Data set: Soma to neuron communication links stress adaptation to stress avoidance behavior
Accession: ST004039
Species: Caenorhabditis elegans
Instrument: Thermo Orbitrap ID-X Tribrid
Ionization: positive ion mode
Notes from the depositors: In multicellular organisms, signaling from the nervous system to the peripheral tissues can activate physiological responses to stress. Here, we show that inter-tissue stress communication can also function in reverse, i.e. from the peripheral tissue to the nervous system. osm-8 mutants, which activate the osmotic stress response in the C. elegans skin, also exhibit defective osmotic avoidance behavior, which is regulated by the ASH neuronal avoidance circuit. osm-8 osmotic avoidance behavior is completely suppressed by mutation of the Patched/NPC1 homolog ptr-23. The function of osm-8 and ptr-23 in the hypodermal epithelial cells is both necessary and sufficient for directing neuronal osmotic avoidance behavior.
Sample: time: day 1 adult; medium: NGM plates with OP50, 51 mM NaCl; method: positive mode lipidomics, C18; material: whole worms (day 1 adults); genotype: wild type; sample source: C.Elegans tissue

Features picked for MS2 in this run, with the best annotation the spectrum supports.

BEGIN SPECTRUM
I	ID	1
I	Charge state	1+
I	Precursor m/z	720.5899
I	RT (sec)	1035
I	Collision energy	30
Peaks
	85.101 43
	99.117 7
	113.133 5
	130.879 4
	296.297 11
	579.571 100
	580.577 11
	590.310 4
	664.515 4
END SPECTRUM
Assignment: The ion is C40H83NO7P+. Likely class: Glycerophospholipids.
Fragment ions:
85.101: C6H13+
99.117: C7H15+
113.133: C8H17+
579.571: C38H75O3+

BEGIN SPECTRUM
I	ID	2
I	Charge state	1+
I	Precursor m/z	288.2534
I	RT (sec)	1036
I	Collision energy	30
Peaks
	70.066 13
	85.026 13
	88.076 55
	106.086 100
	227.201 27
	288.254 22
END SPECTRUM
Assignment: Lauryl diethanolamide, CCCCCCCCCCCC(=O)N(CCO)CCO or a close isomer (C16H33NO3, [M+H]+). Likely class: Fatty Acyls.
Structure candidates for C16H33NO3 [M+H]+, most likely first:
Lauryl diethanolamide, CCCCCCCCCCCC(=O)N(CCO)CCO, p=16%
something else, p=84%
Fragment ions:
70.066: C4H8N+
88.076: C4H10NO+
106.086: C4H12NO2+
227.201: C14H27O2+ (loss of C2H7NO)
288.254: C16H34NO3+ (precursor)

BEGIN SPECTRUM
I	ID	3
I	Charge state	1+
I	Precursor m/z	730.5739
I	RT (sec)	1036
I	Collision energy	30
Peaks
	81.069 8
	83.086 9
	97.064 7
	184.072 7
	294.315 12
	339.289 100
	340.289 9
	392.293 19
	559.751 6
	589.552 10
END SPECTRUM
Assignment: The ion is C41H81NO7P+. Likely class: Glycerophospholipids.
Fragment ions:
81.069: C6H9+
83.086: C6H11+
97.064: C6H9O+
184.072: C5H15NO4P+
294.315: C20H40N+
339.289: C21H39O3+
392.293: C27H38NO+

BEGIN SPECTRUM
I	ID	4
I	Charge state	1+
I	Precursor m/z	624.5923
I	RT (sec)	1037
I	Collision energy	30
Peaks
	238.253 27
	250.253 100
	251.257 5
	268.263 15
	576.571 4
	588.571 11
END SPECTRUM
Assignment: Likely formula C39H77NO4 ([M+H]+, ion C39H78NO4+).
Fragment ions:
238.253: C16H32N+
250.253: C17H32N+
268.263: C17H34NO+
576.571: C38H74NO2+ (loss of CH4O2)
588.571: C39H74NO2+ (loss of 2 H2O)

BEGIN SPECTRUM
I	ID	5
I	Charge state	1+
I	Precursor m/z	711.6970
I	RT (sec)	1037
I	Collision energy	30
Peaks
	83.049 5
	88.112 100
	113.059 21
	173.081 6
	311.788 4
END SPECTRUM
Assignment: Level 4: C44H91N2O4+.
Fragment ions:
83.049: C5H7O+
88.112: C5H14N+
113.059: C6H9O2+
173.081: C8H13O4+

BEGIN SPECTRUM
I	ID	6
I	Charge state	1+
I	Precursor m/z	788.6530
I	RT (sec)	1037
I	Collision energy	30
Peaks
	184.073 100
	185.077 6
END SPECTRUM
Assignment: Likely formula C45H90NO7P ([M+H]+, ion C45H91NO7P+). Likely class: Glycerophospholipids.
Fragment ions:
184.073: C5H15NO4P+

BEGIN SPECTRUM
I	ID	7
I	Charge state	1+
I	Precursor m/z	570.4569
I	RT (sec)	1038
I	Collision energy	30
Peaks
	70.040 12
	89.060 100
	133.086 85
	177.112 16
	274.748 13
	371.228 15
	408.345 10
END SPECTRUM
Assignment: Likely formula C29H60O9 ([M+NH4]+, ion C29H64NO9+). Likely class: Organooxygen compounds.
Structure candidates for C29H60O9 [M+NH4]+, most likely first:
CCCCCCCCCCCC(C)OCCOCCOCCOCCOCCOCCOCCOCCO, p=26%
CCCCCCCCCCCCCOCCOCCOCCOCCOCCOCCOCCOCCO, p=14%
CCCCCCCCCCC(CC)OCCOCCOCCOCCOCCOCCOCCOCCO (in silico), p=4%
CCCCCCC(CCCCCC)OCCOCCOCCOCCOCCOCCOCCOCCO (in silico), p=3%
something else, p=53%
Fragment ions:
89.060: C4H9O2+
133.086: C6H13O3+
177.112: C8H17O4+
371.228: C16H35O9+

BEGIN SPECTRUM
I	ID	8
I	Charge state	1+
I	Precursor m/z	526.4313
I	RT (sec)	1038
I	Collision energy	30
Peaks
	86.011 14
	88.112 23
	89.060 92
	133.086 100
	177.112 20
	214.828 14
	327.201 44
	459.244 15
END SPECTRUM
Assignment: The ion is C27H60NO8+. Likely class: Organooxygen compounds.
Fragment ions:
327.201: C14H31O8+

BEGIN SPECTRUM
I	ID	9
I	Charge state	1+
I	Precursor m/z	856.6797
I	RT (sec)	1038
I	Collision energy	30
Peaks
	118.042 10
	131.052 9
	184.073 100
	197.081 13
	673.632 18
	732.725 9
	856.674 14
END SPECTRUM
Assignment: The ion is best explained as C49H95NO8P+.
Fragment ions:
184.073: C5H15NO4P+
197.081: C10H13O4+
856.674: C49H95NO8P+ (precursor)

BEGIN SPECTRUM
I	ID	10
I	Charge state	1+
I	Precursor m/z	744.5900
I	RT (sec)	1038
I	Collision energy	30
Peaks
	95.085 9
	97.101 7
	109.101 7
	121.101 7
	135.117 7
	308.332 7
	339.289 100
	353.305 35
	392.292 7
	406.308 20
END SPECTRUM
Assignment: Likely formula C42H82NO7P ([M+H]+, ion C42H83NO7P+). Likely class: Glycerophospholipids.
Fragment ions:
95.085: C7H11+
97.101: C7H13+
109.101: C8H13+
121.101: C9H13+
135.117: C10H15+
339.289: C21H39O3+
353.305: C22H41O3+
392.292: C20H43NO4P+
406.308: C21H45NO4P+

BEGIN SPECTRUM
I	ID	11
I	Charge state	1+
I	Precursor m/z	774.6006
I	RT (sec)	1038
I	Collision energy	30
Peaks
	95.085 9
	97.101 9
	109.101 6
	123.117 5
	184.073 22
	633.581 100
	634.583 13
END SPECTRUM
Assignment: The ion is C43H85NO8P+. Likely class: Glycerophospholipids.
Fragment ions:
95.085: C7H11+
97.101: C7H13+
109.101: C8H13+
123.117: C9H15+
184.073: C5H15NO4P+
633.581: C41H77O4+

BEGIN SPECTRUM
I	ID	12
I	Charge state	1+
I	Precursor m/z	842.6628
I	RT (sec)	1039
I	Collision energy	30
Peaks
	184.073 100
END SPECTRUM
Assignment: phosphatidylcholine; PC 40:2; C48H92NO8P; [M+H]+. Sum composition; the individual chains are not resolved.
Fragment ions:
184.073: C5H15NO4P+
